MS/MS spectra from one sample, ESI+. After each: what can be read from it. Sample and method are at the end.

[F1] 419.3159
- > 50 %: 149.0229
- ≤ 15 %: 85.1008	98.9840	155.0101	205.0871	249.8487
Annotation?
C26H43O4+; most likely C26H42O4 as [M+H]+. No structure assigned. Estimated probability 0.91. Observed at 925 s.
Structure candidates for C26H42O4 [M+H]+, most likely first: Diisononyl phthalate, CC(C)CCCCCCOC(=O)c1ccccc1C(=O)OCCCCCCC(C)C 30% | Octyl decyl phthalate, CCCCCCCCCCOC(=O)c1ccccc1C(=O)OCCCCCCCC 6% | Dinonyl phthalate, CCCCCCCCCOC(=O)c1ccccc1C(=O)OCCCCCCCCC 6% | none of these 58%
Peaks: m/z 85.1008 C6H13+ | m/z 149.0229 C8H5O3+

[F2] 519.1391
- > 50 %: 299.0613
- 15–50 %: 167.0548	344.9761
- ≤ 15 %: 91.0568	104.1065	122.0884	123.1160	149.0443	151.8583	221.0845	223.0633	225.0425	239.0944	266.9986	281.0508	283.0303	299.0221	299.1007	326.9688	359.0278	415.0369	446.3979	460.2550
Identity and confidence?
No confident match or formula. Observed at 964 s.

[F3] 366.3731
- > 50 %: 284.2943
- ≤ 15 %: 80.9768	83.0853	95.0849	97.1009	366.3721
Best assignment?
C24H48NO+; most likely C24H47NO as [M+H]+. No structure assigned. Estimated probability 0.74. Observed at 933 s.
Structure candidates for C24H47NO [M+H]+, most likely first: N-cyclohexyloctadecanamide, CCCCCCCCCCCCCCCCCC(=O)NC1CCCCC1 13% | N-(3-ethylcyclobutyl)octadecanamide, CCCCCCCCCCCCCCCCCC(=O)NC1CC(CC)C1 4% | none of these 83%
Peaks: m/z 83.0853 C6H11+ | m/z 284.2943 C18H38NO+ (C6H10 lost) | m/z 366.3721 precursor

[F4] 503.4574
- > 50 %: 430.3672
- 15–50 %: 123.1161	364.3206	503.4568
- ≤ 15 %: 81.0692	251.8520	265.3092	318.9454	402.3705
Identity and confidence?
Best formula C32H58N2O2 as [M+H]+; not identified further. Observed at 941 s.
Peaks: m/z 123.1161 C9H15+ | m/z 364.3206 C23H42NO2+ (C9H17N lost) | m/z 430.3672 C28H48NO2+ (C4H11N lost) | m/z 503.4568 precursor

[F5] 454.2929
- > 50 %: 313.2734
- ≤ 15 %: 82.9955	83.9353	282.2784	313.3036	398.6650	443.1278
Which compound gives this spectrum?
Lipid: LPE 16:0 (C21H44NO7P, [M+H]+). Observed at 944 s.
Peaks: m/z 282.2784 C18H36NO+ (C3H9O6P lost) | m/z 313.2734 C19H37O3+ (C2H8NO4P lost)

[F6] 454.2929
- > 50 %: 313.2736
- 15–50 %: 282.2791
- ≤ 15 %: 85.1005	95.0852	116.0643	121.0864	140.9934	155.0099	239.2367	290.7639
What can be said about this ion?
lysophosphatidylethanolamine; LPE 16:0; C21H44NO7P; [M+H]+. Observed at 940 s.
Peaks: m/z 155.0099 C3H8O5P+

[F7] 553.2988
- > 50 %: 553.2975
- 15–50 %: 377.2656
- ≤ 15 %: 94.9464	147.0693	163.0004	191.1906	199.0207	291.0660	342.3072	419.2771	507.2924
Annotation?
C27H46NaO10+; most likely C27H46O10 as [M+Na]+. No structure assigned. Estimated probability 0.96. Observed at 936 s.
Structure candidates for C27H46O10 [M+Na]+, most likely first: CCCCCC=CCC=CCCCCCCCC(=O)OCC(O)COC1OC(C(=O)O)C(O)C(O)C1O 20% | none of these 80%
Peaks: m/z 163.0004 C6H4NaO4+ | m/z 199.0207 C6H8NaO6+ | m/z 377.2656 C21H38NaO4+ (C6H8O6 lost) | m/z 419.2771 C25H39O5+ (C2H7NaO5 lost) | m/z 507.2924 C26H44NaO8+ (CH2O2 lost) | m/z 553.2975 precursor

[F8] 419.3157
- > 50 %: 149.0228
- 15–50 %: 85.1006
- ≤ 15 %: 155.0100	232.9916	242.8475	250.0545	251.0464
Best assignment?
C26H43O4+; most likely C26H42O4 as [M+H]+. No structure assigned. Class: Benzene and substituted derivatives. Estimated probability 0.95. Observed at 943 s.
Structure candidates for C26H42O4 [M+H]+, most likely first: Diisononyl phthalate, CC(C)CCCCCCOC(=O)c1ccccc1C(=O)OCCCCCCC(C)C 30% | Dinonyl phthalate, CCCCCCCCCOC(=O)c1ccccc1C(=O)OCCCCCCCCC 5% | Octyl decyl phthalate, CCCCCCCCCCOC(=O)c1ccccc1C(=O)OCCCCCCCC 5% | none of these 60%
Peaks: m/z 85.1006 C6H13+ | m/z 149.0228 C8H5O3+

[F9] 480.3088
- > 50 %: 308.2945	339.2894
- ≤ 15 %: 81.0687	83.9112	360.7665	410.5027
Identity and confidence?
[M+H]+ of LPE 18:1, C23H46NO7P (rule-based lipid annotation). Observed at 958 s.
Peaks: m/z 81.0687 C6H9+ | m/z 308.2945 C20H38NO+ (C3H9O6P lost)

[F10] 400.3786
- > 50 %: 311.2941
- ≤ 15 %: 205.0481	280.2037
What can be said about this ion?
Composition C24H50NO3+; not identified further. Estimated probability 0.99. Observed at 934 s.
Peaks: m/z 311.2941 C20H39O2+ (C4H11NO lost)

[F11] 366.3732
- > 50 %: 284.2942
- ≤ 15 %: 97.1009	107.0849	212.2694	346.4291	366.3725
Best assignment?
Composition C24H48NO+; not identified further. Estimated probability 0.99. Observed at 929 s.
Peaks: m/z 284.2942 C18H38NO+ (C6H10 lost) | m/z 366.3725 precursor

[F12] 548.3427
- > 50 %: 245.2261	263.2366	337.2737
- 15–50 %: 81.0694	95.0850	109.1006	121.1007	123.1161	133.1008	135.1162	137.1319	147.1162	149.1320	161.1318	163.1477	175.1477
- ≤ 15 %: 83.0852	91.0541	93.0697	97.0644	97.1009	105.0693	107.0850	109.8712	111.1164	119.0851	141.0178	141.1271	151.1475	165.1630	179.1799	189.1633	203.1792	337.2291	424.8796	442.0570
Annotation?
C27H50NO10+; most likely C27H46O10 as [M+NH4]+. No structure assigned. Estimated probability 0.93. Observed at 954 s.
Peaks: m/z 81.0694 C6H9+ | m/z 83.0852 C6H11+ | m/z 93.0697 C7H9+ | m/z 95.0850 C7H11+ | m/z 97.0644 C6H9O+ | m/z 97.1009 C7H13+ | m/z 105.0693 C8H9+ | m/z 107.0850 C8H11+ | m/z 109.1006 C8H13+ | m/z 119.0851 C9H11+ | m/z 121.1007 C9H13+ | m/z 123.1161 C9H15+ | m/z 133.1008 C10H13+ | m/z 135.1162 C10H15+ | m/z 137.1319 C10H17+ | m/z 141.0178 C6H5O4+ | m/z 141.1271 C9H17O+ | m/z 147.1162 C11H15+ | m/z 149.1320 C11H17+ | m/z 151.1475 C11H19+ | m/z 161.1318 C12H17+ | m/z 163.1477 C12H19+ | m/z 165.1630 C12H21+ | m/z 175.1477 C13H19+ | m/z 189.1633 C14H21+ | m/z 203.1792 C15H23+ | m/z 245.2261 C18H29+ | m/z 263.2366 C18H31O+

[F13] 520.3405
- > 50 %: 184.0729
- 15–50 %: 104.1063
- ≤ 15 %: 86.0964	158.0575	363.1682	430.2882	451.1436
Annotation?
Lipid: LPC 18:2 (C26H50NO7P, [M+H]+). Observed at 923 s.
Peaks: m/z 86.0964 C5H12N+ | m/z 104.1063 C5H14NO+ | m/z 158.0575 C3H13NO4P+ | m/z 184.0729 C5H15NO4P+

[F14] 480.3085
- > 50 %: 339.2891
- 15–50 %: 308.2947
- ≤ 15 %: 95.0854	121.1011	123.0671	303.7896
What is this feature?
Level 3: LPE 18:1 | C23H46NO7P | [M+H]+. Observed at 954 s.
Peaks: m/z 95.0854 C7H11+ | m/z 121.1011 C9H13+

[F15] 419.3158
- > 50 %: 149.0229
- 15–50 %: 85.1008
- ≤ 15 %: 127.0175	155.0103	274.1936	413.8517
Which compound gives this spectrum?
C26H43O4+; most likely C26H42O4 as [M+H]+. No structure assigned. Estimated probability 0.95. Observed at 932 s.
Structure candidates for C26H42O4 [M+H]+, most likely first: Diisononyl phthalate, CC(C)CCCCCCOC(=O)c1ccccc1C(=O)OCCCCCCC(C)C 30% | Dinonyl phthalate, CCCCCCCCCOC(=O)c1ccccc1C(=O)OCCCCCCCCC 5% | Octyl decyl phthalate, CCCCCCCCCCOC(=O)c1ccccc1C(=O)OCCCCCCCC 4% | none of these 61%
Peaks: m/z 85.1008 C6H13+ | m/z 149.0229 C8H5O3+

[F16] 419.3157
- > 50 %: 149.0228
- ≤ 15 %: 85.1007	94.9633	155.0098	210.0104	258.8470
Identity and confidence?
C26H43O4+; most likely C26H42O4 as [M+H]+. No structure assigned. Estimated probability 0.95. Observed at 963 s.
Structure candidates for C26H42O4 [M+H]+, most likely first: Diisononyl phthalate, CC(C)CCCCCCOC(=O)c1ccccc1C(=O)OCCCCCCC(C)C 30% | Dinonyl phthalate, CCCCCCCCCOC(=O)c1ccccc1C(=O)OCCCCCCCCC 5% | Octyl decyl phthalate, CCCCCCCCCCOC(=O)c1ccccc1C(=O)OCCCCCCCC 4% | none of these 61%
Peaks: m/z 85.1007 C6H13+ | m/z 149.0228 C8H5O3+

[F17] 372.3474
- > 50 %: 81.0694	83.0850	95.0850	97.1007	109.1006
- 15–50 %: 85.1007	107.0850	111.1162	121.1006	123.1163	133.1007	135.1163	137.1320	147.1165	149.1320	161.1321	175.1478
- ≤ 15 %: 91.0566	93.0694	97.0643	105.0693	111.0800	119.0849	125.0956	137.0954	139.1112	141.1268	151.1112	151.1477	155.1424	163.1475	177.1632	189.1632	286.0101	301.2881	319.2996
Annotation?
Composition C22H46NO3+; not identified further. Estimated probability 1.00. Observed at 976 s.
Peaks: m/z 81.0694 C6H9+ | m/z 83.0850 C6H11+ | m/z 85.1007 C6H13+ | m/z 93.0694 C7H9+ | m/z 95.0850 C7H11+ | m/z 97.0643 C6H9O+ | m/z 97.1007 C7H13+ | m/z 105.0693 C8H9+ | m/z 107.0850 C8H11+ | m/z 109.1006 C8H13+ | m/z 111.0800 C7H11O+ | m/z 111.1162 C8H15+ | m/z 119.0849 C9H11+ | m/z 121.1006 C9H13+ | m/z 123.1163 C9H15+ | m/z 125.0956 C8H13O+ | m/z 133.1007 C10H13+ | m/z 135.1163 C10H15+ | m/z 137.0954 C9H13O+ | m/z 137.1320 C10H17+ | m/z 139.1112 C9H15O+ | m/z 141.1268 C9H17O+ | m/z 147.1165 C11H15+ | m/z 149.1320 C11H17+ | m/z 151.1112 C10H15O+ | m/z 151.1477 C11H19+ | m/z 155.1424 C10H19O+ | m/z 161.1321 C12H17+ | m/z 163.1475 C12H19+ | m/z 175.1478 C13H19+ (C9H27NO3 lost) | m/z 177.1632 C13H21+ (C9H25NO3 lost) | m/z 189.1632 C14H21+ (C8H25NO3 lost) | m/z 301.2881 C22H37+ (H9NO3 lost)

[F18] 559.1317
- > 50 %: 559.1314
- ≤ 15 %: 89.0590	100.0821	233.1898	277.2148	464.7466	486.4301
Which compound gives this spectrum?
Not annotated. Observed at 964 s.

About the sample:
Species: Sorghum bicolor
Mass spectrometer: Orbitrap Fusion
Preparation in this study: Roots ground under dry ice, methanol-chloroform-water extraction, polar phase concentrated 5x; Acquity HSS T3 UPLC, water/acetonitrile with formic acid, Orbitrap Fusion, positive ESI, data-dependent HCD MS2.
Material: root
Method: HSS T3 reversed-phase LC, positive ESI, Orbitrap Fusion
Strain: accession PI56
Project: Sorghum Root Metabolomics
Keywords: Sorghum, root, plant
